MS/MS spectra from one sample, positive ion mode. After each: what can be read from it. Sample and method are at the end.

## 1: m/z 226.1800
142.1227: 7 C8H16NO+ (loss of C5H8O); 170.1177: 5 C9H16NO2+ (loss of C4H8); 198.1853: 100 C12H24NO+ (loss of CO); 226.1804: 48 C13H24NO2+ precursor
Composition C13H24NO2+; not identified further. Confidence 1.00. Eluted at 759 s.

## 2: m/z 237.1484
119.0840: 4; 131.0855: 12 C10H11+; 133.0998: 4; 135.0807: 8 C9H11O+
135.1154: 4; 145.1012: 15 C11H13+ (loss of C3H8O3); 147.1154: 5; 149.0956: 6 C10H13O+ (loss of C4H8O2)
151.0742: 5; 159.1172: 9 C12H15+ (loss of C2H6O3); 163.0746: 5 C10H11O2+ (loss of C4H10O); 163.1118: 8
173.1325: 64 C13H17+ (loss of CH2O2 + H2O); 177.0912: 8; 177.1278: 8 C12H17O+ (loss of C2H4O2); 181.0851: 4
181.1002: 6; 191.1058: 4; 191.1432: 21 C13H19O+ (loss of CH2O2); 193.0481: 5
195.1154: 7; 201.1271: 6 C14H17O+ (loss of 2 H2O); 209.0949: 6; 209.1325: 9
219.1381: 100 C14H19O2+ (loss of H2O); 222.1040: 8; 222.1401: 4; 237.1480: 25 C14H21O3+ precursor
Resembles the [M+H]+ spectrum of Haageanolide (C=C1C(=O)OC2C=C(C)CCC=C(C)C(O)CC12, m/z 249.1485); the precursor differs by -C. Likely C14H20O3, observed as [M+H]+. Treat the relationship as a lead only. Eluted at 734 s.

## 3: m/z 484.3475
59.0489: 40 C3H7O+; 103.0750: 17 C5H11O2+; 104.1059: 4; 117.0907: 6 C6H13O2+
131.0701: 100 C6H11O3+; 133.0845: 3; 184.0731: 9; 411.1790: 2
455.8873: 3
Ion C23H50NO9+, likely [M+NH4]+ of C23H46O9; structure open. Confidence 0.92. Eluted at 705 s.

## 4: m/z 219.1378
105.0697: 2; 119.0853: 5 C9H11+; 131.0853: 16 C10H11+ (loss of C4H8O2); 133.1010: 4
145.1010: 24 C11H13+ (loss of C3H6O2); 147.1167: 4; 158.1088: 3; 159.0803: 3
159.1166: 4; 163.0751: 2; 173.1323: 100 C13H17+ (loss of CH2O2); 177.0908: 3
191.1427: 12 C13H19O+ (loss of CO); 201.1270: 4 C14H17O+ (loss of H2O); 219.1372: 56 C14H19O2+ precursor
Composition C14H19O2+; not identified further. Confidence 1.00. Eluted at 740 s.

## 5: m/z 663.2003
109.1005: 3; 156.1017: 9; 173.0961: 53; 473.1545: 19
474.1594: 6; 486.1563: 4; 489.1094: 5; 503.1242: 4
504.1324: 3; 512.1355: 4; 513.1442: 3; 514.1545: 3
517.1426: 100 C29H18FN6O3+; 518.1472: 25; 530.1453: 4 C31H16N9O+; 531.1560: 3
544.1663: 8 C34H19FN7+; 545.1721: 9; 575.1453: 6; 587.1859: 8
590.1721: 15 C35H21FN7O2+ (loss of CH3N3O); 591.1699: 3; 603.1700: 3; 604.1808: 4
613.1588: 4; 631.1667: 3; 645.1902: 8 C36H22FN10O2+ (loss of H2O); 663.2003: 61 C36H24FN10O3+ precursor
Best formula C36H23FN10O3 as [M+H]+; not identified further. Eluted at 730 s.

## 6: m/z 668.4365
85.0646: 15 C5H9O+; 88.0391: 100 C3H6NO2+; 93.0696: 14 C7H9+; 95.0854: 14 C7H11+
107.0853: 26 C8H11+; 109.1010: 14 C8H13+; 111.0802: 30 C7H11O+; 113.0593: 12 C6H9O2+
119.0853: 19 C9H11+; 121.1010: 47 C9H13+; 133.1011: 17 C10H13+; 135.0805: 14 C9H11O+
135.1167: 21 C10H15+; 137.0961: 20 C9H13O+; 145.1013: 15 C11H13+; 147.1169: 14 C11H15+
151.1116: 16 C10H15O+; 153.0910: 15 C9H13O2+; 155.1065: 32 C9H15O2+; 161.0962: 17 C11H13O+
167.1067: 19 C10H15O2+; 175.1481: 27 C13H19+; 211.1326: 18 C12H19O3+; 238.1797: 14 C14H24NO2+
280.1906: 39 C16H26NO3+; 298.2012: 79 C16H28NO4+; 299.2041: 16; 376.2856: 13
Tentative composition C36H62NO10+. Confidence 0.85. Eluted at 749 s.

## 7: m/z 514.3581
59.0490: 43 C3H7O+; 85.0639: 2; 103.0753: 12 C5H11O2+; 117.0545: 11 C5H9O3+
117.0909: 9 C6H13O2+; 117.1013: 3; 131.0703: 100 C6H11O3+; 159.0440: 12 C10H7O2+
161.0951: 2; 175.1097: 2; 193.1213: 3; 201.0894: 2
247.0954: 3; 309.2174: 7; 310.2187: 3; 375.2626: 2
377.2775: 3; 378.2805: 2
Ion C24H52NO10+, likely [M+NH4]+ of C24H48O10; structure open. Confidence 0.94. Eluted at 774 s.
Ranked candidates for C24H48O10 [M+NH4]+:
- CC(O)COC(C)COC(C)COC(C)COC(C)COC(C)COC(C)COC(C)C(=O)O (in silico), p=0.16
- CC(O)COC(C)COC(C)COC(C)C(=O)OC(C)COC(C)COC(C)COC(C)CO, p=0.08
- CC(O)COC(C)COC(C)COC(C)COC(C)COC(C)COC(C)COCCC(=O)O, p=0.04
- other, p=0.72

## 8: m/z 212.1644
57.0696: 2; 72.0442: 1; 100.0391: 22 C4H6NO2+; 156.1018: 49 C8H14NO2+ (loss of C4H8)
170.0960: 3; 184.1695: 4 C11H22NO+ (loss of CO); 192.0569: 2; 197.0823: 1
212.1644: 100 C12H22NO2+ precursor
Composition C12H22NO2+; not identified further. Confidence 1.00. Eluted at 734 s.
Ranked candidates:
- 4-(dibutylamino)-4-oxobutanoic acid, CCCCN(CCCC)C(=O)CCC(=O)O as [M+H-H2O]+, p=0.30
- 1-octylpyrrolidine-2,5-dione, CCCCCCCCN1C(=O)CCC1=O as [M+H]+, p=0.03
- other, p=0.67

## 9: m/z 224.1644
150.0913: 3; 152.1069: 3; 163.0996: 3; 164.1071: 19 C10H14NO+ (loss of C3H8O)
178.1224: 5 C11H16NO+ (loss of C2H6O); 180.1384: 3; 206.1541: 95 C13H20NO+ (loss of H2O); 224.1646: 100 C13H22NO2+ precursor
Ion C13H22NO2+, likely [M+H]+ of C13H21NO2; structure open. Confidence 0.86. Eluted at 755 s.

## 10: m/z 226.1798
81.0696: 2; 83.0853: 3 C6H11+; 95.0853: 2; 97.1010: 2
107.0853: 2; 110.0963: 2; 121.1010: 2; 138.0912: 3 C8H12NO+ (loss of C5H12O)
163.1480: 4 C12H19+ (loss of CH5NO2); 165.1276: 2; 179.9935: 2; 180.1746: 19 C12H22N+ (loss of CH2O2)
181.1589: 2; 198.1852: 4 C12H24NO+ (loss of CO); 207.9883: 2; 208.1695: 56 C13H22NO+ (loss of H2O)
226.1800: 100 C13H24NO2+ precursor
Composition C13H24NO2+; not identified further. Confidence 0.99. Eluted at 704 s.

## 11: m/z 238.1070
178.0498: 3; 210.0759: 100 C10H12NO4+ (loss of C2H4); 238.1071: 44 C12H16NO4+ precursor
Composition C12H16NO4+; not identified further. Confidence 1.00. Eluted at 719 s.
Ranked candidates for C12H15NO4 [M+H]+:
- 5-O-ethyl 3-O-methyl 2,6-dimethylpyridine-3,5-dicarboxylate, CCOC(=O)c1cc(C(=O)OC)c(C)nc1C, p=0.21
- other, p=0.79

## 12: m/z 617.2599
184.0738: 2; 451.2512: 2; 469.2616: 4; 485.2176: 4
500.2403: 6; 501.2457: 2; 506.2315: 5; 511.2713: 7 C31H35N4O3+
512.2531: 3; 513.2496: 21 C30H33N4O4+; 514.2543: 8; 529.2805: 9 C31H37N4O4+ (loss of C2O4)
530.2836: 4; 537.2491: 20; 538.2527: 7; 542.2518: 6
543.2553: 2; 555.2593: 11 C32H35N4O5+ (loss of CH2O3); 556.2626: 4; 573.2701: 100 C32H37N4O6+ (loss of CO2)
574.2731: 39; 575.2769: 3; 599.2489: 4; 617.2599: 3 C33H37N4O8+ precursor
Ion C33H37N4O8+, likely [M+H]+ of C33H36N4O8; structure open. Class: Tetrapyrroles and derivatives. Confidence 0.96. Eluted at 712 s.

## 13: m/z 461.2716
251.0178: 4; 257.1867: 2; 363.0707: 5; 388.2390: 5
389.2508: 100 C18H38NaO7+ (loss of C3H4O2); 461.2721: 54 C21H42NaO9+ precursor
Ion C21H42NaO9+, likely [M+Na]+ of C21H42O9; structure open. Confidence 0.95. Eluted at 727 s.
Ranked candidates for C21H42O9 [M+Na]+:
- CCCCCCOCCOCCOCCOCCOCCOCCOCCC(=O)O, p=0.45
- other, p=0.55

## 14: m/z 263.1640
107.0851: 4 C8H11+; 119.0853: 7 C9H11+; 133.1011: 7 C10H13+; 135.0801: 6 C9H11O+
143.0855: 5 C11H11+; 147.0804: 15 C10H11O+; 149.0962: 5 C10H13O+; 157.1011: 6 C12H13+
159.1166: 9 C12H15+; 161.0961: 16 C11H13O+; 163.0748: 5 C10H11O2+; 163.1119: 3 C11H15O+
175.1112: 5 C12H15O+ (loss of C4H8O2); 179.0821: 5; 179.1058: 5 C11H15O2+ (loss of C5H8O); 185.1322: 7 C14H17+ (loss of C2H6O3)
189.0908: 13 C12H13O2+ (loss of C4H10O); 199.1482: 7 C15H19+ (loss of CH2O2 + H2O); 203.1069: 6 C13H15O2+ (loss of C3H8O); 203.1428: 18 C14H19O+ (loss of C2H4O2)
207.1014: 20 C12H15O3+ (loss of C4H8); 217.1015: 6; 217.1225: 5 C14H17O2+ (loss of C2H6O); 217.1580: 8 C15H21O+ (loss of CH2O2)
227.1427: 5 C16H19O+ (loss of 2 H2O); 245.0955: 4; 245.1534: 18 C16H21O2+ (loss of H2O); 263.1633: 100 C16H23O3+ precursor
Composition C16H23O3+; not identified further. Confidence 1.00. Eluted at 721 s.

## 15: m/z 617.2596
104.1068: 4; 184.0723: 4; 315.1340: 3; 469.2646: 4
485.2182: 3; 500.2399: 4; 504.1341: 6; 506.2329: 5
511.2726: 6; 513.2507: 20 C32H35NO5+•; 514.2550: 3; 529.2788: 9 C31H37N4O4+ (loss of C2O4)
537.2495: 19 C32H33N4O4+ (loss of CH4O4); 538.2486: 2; 542.2515: 4; 544.1313: 4
545.1314: 2; 555.2590: 11 C32H35N4O5+ (loss of CH2O3); 573.2698: 100 C32H37N4O6+ (loss of CO2); 574.2729: 16
599.2493: 4 C33H35N4O7+ (loss of H2O); 617.2576: 3 C33H37N4O8+ precursor
Ion C33H37N4O8+, likely [M+H]+ of C33H36N4O8; structure open. Class: Tetrapyrroles and derivatives. Confidence 0.97. Eluted at 705 s.

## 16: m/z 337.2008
97.0282: 17 C5H5O2+; 121.1012: 2; 123.0805: 2; 129.0547: 5 C6H9O3+
133.1013: 3; 149.0233: 46 C8H5O3+; 151.0753: 29 C9H11O2+; 153.0912: 2
159.1169: 3; 161.0963: 4; 175.1121: 4; 179.1064: 3
189.0545: 13; 189.1271: 10 C13H17O+; 191.1435: 3; 207.0652: 25 C11H11O4+
207.1378: 13 C13H19O2+; 217.1215: 3; 231.1385: 2; 235.1327: 100 C14H19O3+
249.1113: 3; 253.1225: 2; 265.1074: 3; 287.1652: 3
297.0977: 3; 305.1743: 11 C18H25O4+ (loss of CH4O); 319.1920: 3; 337.2008: 41 C19H29O5+ precursor
Composition C19H29O5+; not identified further. Confidence 1.00. Eluted at 749 s.

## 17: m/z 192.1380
100.0754: 5 C5H10NO+ (loss of C7H8); 119.0489: 85 C8H7O+ (loss of C4H11N); 192.1381: 100 C12H18NO+ precursor
Composition C12H18NO+; not identified further. Class: Benzene and substituted derivatives. Confidence 1.00. Eluted at 715 s.

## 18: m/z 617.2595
104.1069: 2; 184.0732: 3; 315.1339: 3; 469.2620: 5
485.2202: 4; 500.2393: 5; 504.1346: 6; 506.2318: 5
511.2715: 6; 513.2498: 20 C30H33N4O4+; 514.2542: 4; 529.2806: 8 C31H37N4O4+ (loss of C2O4)
537.2490: 19; 542.2521: 5; 544.1285: 7; 544.2317: 2
555.2593: 12 C32H35N4O5+ (loss of CH2O3); 573.2697: 100 C32H37N4O6+ (loss of CO2); 574.2745: 11; 599.2475: 3
617.2581: 3 C33H37N4O8+ precursor
Ion C33H37N4O8+, likely [M+H]+ of C33H36N4O8; structure open. Class: Tetrapyrroles and derivatives. Confidence 0.98. Eluted at 704 s.

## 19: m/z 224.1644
150.0915: 2; 152.1070: 3; 163.0994: 2; 164.1070: 16 C10H14NO+ (loss of C3H8O)
178.1225: 4 C11H16NO+ (loss of C2H6O); 180.1384: 2; 206.1539: 88 C13H20NO+ (loss of H2O); 224.1645: 100 C13H22NO2+ precursor
Ion C13H22NO2+, likely [M+H]+ of C13H21NO2; structure open. Confidence 0.86. Eluted at 763 s.

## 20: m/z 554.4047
95.0853: 14 C7H11+; 102.0547: 9 C4H8NO2+; 147.1169: 9 C11H15+; 156.1019: 68 C8H14NO2+
196.1331: 8 C11H18NO2+; 198.1488: 8 C11H20NO2+; 210.1491: 7 C12H20NO2+; 210.1853: 7 C13H24NO+
238.1802: 42 C14H24NO2+; 240.1595: 10 C13H22NO3+; 266.2116: 14 C16H28NO2+; 284.2224: 15 C16H30NO3+
294.2066: 37 C17H28NO3+; 312.2170: 100 C17H30NO4+; 313.2210: 12; 324.2544: 8
426.3366: 7 C28H44NO2+; 444.3472: 37 C28H46NO3+; 445.3513: 10; 462.3578: 44 C28H48NO4+ (loss of C3H8O3)
463.3624: 10; 480.3684: 26 C28H50NO5+ (loss of C3H6O2); 500.3733: 26 C31H50NO4+ (loss of 3 H2O); 518.3840: 77 C31H52NO5+ (loss of 2 H2O)
519.3869: 20; 536.3945: 56 C31H54NO6+ (loss of H2O); 537.3976: 15; 554.4054: 41 C31H56NO7+ precursor
Composition C31H56NO7+; not identified further. Confidence 0.91. Eluted at 746 s.

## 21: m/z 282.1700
57.0696: 7 C4H9+; 85.0646: 13 C5H9O+; 120.0806: 6 C8H10N+; 129.0909: 60 C7H13O2+
134.0966: 3; 138.0912: 51 C8H12NO+; 162.0913: 31 C10H12NO+; 180.1020: 19 C10H14NO2+
198.1122: 21 C10H16NO3+ (loss of C5H8O); 222.1487: 100 C13H20NO2+ (loss of C2H4O2); 264.1592: 23 C15H22NO3+ (loss of H2O); 282.1725: 8 C15H24NO4+ precursor
Ion C15H24NO4+, likely [M+H]+ of C15H23NO4; structure open. Confidence 0.99. Eluted at 733 s.

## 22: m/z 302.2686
56.0492: 2; 59.0489: 23 C3H7O+; 128.1068: 4; 138.1274: 3
140.1432: 12 C9H18N+; 142.1223: 3; 146.1174: 10 C7H16NO2+; 156.1382: 5 C9H18NO+
158.1538: 7 C9H20NO+; 198.1850: 100 C12H24NO+; 214.2165: 6 C13H28NO+ (loss of C4H8O2); 228.1945: 3
241.2358: 3; 246.2061: 12 C13H28NO3+ (loss of C4H8); 271.0990: 2; 302.2687: 51 C17H36NO3+ precursor
Composition C17H36NO3+; not identified further. Confidence 0.93. Eluted at 774 s.

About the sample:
Source given for the study: environmental samples
Mass spectrometer: Q Exactive
Preparation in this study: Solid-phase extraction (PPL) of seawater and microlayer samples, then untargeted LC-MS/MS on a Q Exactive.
Extract: solid-phase extraction (PPL)
Setting: seaspray mesocosm
Material: dissolved organic matter
Title: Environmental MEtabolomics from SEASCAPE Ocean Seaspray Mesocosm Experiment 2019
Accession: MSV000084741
